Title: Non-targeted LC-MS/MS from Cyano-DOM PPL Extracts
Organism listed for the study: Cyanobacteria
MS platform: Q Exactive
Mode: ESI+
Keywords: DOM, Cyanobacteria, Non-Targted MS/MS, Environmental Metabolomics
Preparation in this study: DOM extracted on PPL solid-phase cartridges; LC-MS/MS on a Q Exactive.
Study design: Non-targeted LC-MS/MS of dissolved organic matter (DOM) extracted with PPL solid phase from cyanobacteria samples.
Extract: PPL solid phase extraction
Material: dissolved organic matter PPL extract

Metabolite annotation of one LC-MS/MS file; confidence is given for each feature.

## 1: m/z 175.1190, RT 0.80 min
175.1190 100 precursor
70.0652 53 C4H8N+
116.0708 49 C5H10NO2+ (loss of CH5N3)
60.0558 46
130.0975 18 C5H12N3O+ (loss of CH3NO)
158.0924 17 C6H12N3O2+ (loss of NH3)
88.0217 15
130.0322 13
126.9555 10
144.9663 10
133.9501 6
72.0808 5 C4H10N+
112.0871 4 C5H10N3+ (loss of CH5NO2)
151.9605 4
53.9394 3
157.1089 3 C6H13N4O+ (loss of H2O)
151.9389 3
87.0442 2
-> [M+H]+ of C6H14N4O2. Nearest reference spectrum Arginine, C(=O)(O)C(N)CCCNC(=N)N; the fit is partial, so an isomer is as likely.

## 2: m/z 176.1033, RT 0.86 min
159.0764 100 C6H11N2O3+ (loss of NH3)
113.0712 47 C5H9N2O+ (loss of CH5NO2)
125.0026 43
70.0652 34 C4H8N+
106.9922 19
115.0868 14 C5H11N2O+ (loss of CH3NO2)
158.0028 13
116.0708 9 C5H10NO2+ (loss of CH4N2O)
114.0552 8 C5H8NO2+ (loss of CH6N2O)
97.0079 7
176.1037 4 precursor
-> Likely formula C6H13N3O3 ([M+H]+, ion C6H14N3O3+). Estimated probability 1.00.
Possible structures for C6H13N3O3 [M+H]+ (probability): Citrulline, NC(=O)NCCCC(N)C(=O)O, p=0.14; not listed, p=0.86

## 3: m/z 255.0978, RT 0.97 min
123.0554 100 C6H7N2O+
255.0961 14 precursor
203.9116 13
185.9009 9
128.9507 8
146.9615 6
183.9211 4
73.0283 4 C3H5O2+
133.0495 4
201.9320 4
171.9218 3
-> Ion formula C11H15N2O5+; adduct and structure open. Estimated probability 0.99.

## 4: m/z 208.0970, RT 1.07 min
208.0967 100 precursor
148.0757 12 C9H10NO+ (loss of C2H4O2)
149.0597 10 C9H9O2+ (loss of C2H5NO)
190.0855 2 C11H12NO2+ (loss of H2O)
58.0654 2 C3H8N+
84.9598 2
86.0602 1 C4H8NO+
184.9696 1
164.0700 1 C9H10NO2+ (loss of C2H4O)
143.9965 1
136.0756 1 C8H10NO+ (loss of C3H4O2)
162.0912 1 C10H12NO+ (loss of CH2O2)
60.0809 1 C3H10N+
149.0836 1
121.0648 1 C8H9O+ (loss of C3H5NO2)
144.0807 1 C10H10N+ (loss of CH2O2 + H2O)
107.0495 1 C7H7O+
122.0600 1 C7H8NO+ (loss of C4H6O2)
-> Ion formula C11H14NO3+; adduct and structure open. Class: Phenylpropanoic acids. Estimated probability 1.00.
Possible structures for C11H13NO3 [M+H]+ (probability): N-acetylphenylalanine, CC(=O)NC(Cc1ccccc1)C(=O)O, p=0.13; not listed, p=0.87

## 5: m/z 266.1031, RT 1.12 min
266.1031 100 precursor
248.0906 5 C13H14NO4+ (loss of H2O)
206.0807 4 C11H12NO3+ (loss of C2H4O2)
220.0977 2 C12H14NO3+ (loss of CH2O2)
222.0773 2 C11H12NO4+ (loss of C2H4O)
204.1025 2 C12H14NO2+ (loss of CH2O3)
102.1280 2
220.0603 2 C11H10NO4+ (loss of C2H6O)
176.0702 2 C10H10NO2+ (loss of C3H6O3)
178.0860 2 C10H12NO2+ (loss of C3H4O3)
202.0869 1 C12H12NO2+ (loss of CH2O2 + H2O)
231.0506 1
248.0318 1
248.0554 1
114.0551 1 C5H8NO2+
192.0654 1 C10H10NO3+ (loss of C3H6O2)
230.0804 1 C13H12NO3+ (loss of 2 H2O)
189.0557 1 C11H9O3+ (loss of C2H7NO2)
-> Ion formula C13H16NO5+; adduct and structure open. Estimated probability 0.97.
Possible structures for C13H15NO5 [M+H]+ (probability): CCC1(O)C(=O)OCC2=C1C=C1C(=O)CCN1C2O, p=0.30; CC12C=CC3(O1)C(C(=O)N1CCCOC13)C2C(=O)O, p=0.12; not listed, p=0.58

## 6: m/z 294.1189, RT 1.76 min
138.0549 100 C7H8NO2+
126.0550 37 C6H8NO2+
168.0654 26 C8H10NO3+
186.0760 25 C8H12NO4+
144.0657 25 C6H10NO3+
276.1083 16 C11H18NO7+ (loss of H2O)
84.0446 10 C4H6NO+
98.0603 7 C5H8NO+
96.0447 4 C5H6NO+
-> Neutral formula C11H19NO8 ([M+H]+); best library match N-Acetylmuramic Acid, SMILES CC(=O)NC1C(O)OC(CO)C(O)C1OC(C)C(=O)O.

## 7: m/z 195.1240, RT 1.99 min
136.0868 100 C7H10N3+ (loss of C2H5NO)
154.0974 36 C7H12N3O+ (loss of C2H3N)
195.1228 12 precursor
54.0341 5 C3H4N+
-> Ion formula C9H15N4O+; adduct and structure open. Estimated probability 0.96.

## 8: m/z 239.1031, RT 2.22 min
239.1035 100 precursor
221.0924 36 C11H13N2O3+ (loss of H2O)
203.0819 6 C11H11N2O2+ (loss of 2 H2O)
193.0973 4 C10H13N2O2+ (loss of CH2O2)
193.0477 4
221.1288 3
175.0872 3 C10H11N2O+ (loss of CH2O2 + H2O)
115.0869 3 C5H11N2O+
194.0817 3 C10H12NO3+ (loss of CH3NO)
221.0570 3
89.0598 3 C4H9O2+
196.0960 3 C10H14NO3+ (loss of HNCO)
147.0445 2 C9H7O2+ (loss of C2H8N2O2)
211.1074 2 C10H15N2O3+ (loss of CO)
177.1026 2 C10H13N2O+ (loss of CH2O3)
165.0544 2 C9H9O3+ (loss of C2H6N2O)
191.0452 2 C9H7N2O3+ (loss of C2H8O)
222.0769 2 C11H12NO4+ (loss of NH3)
-> Likely formula C11H14N2O4 ([M+H]+, ion C11H15N2O4+). Estimated probability 0.89.
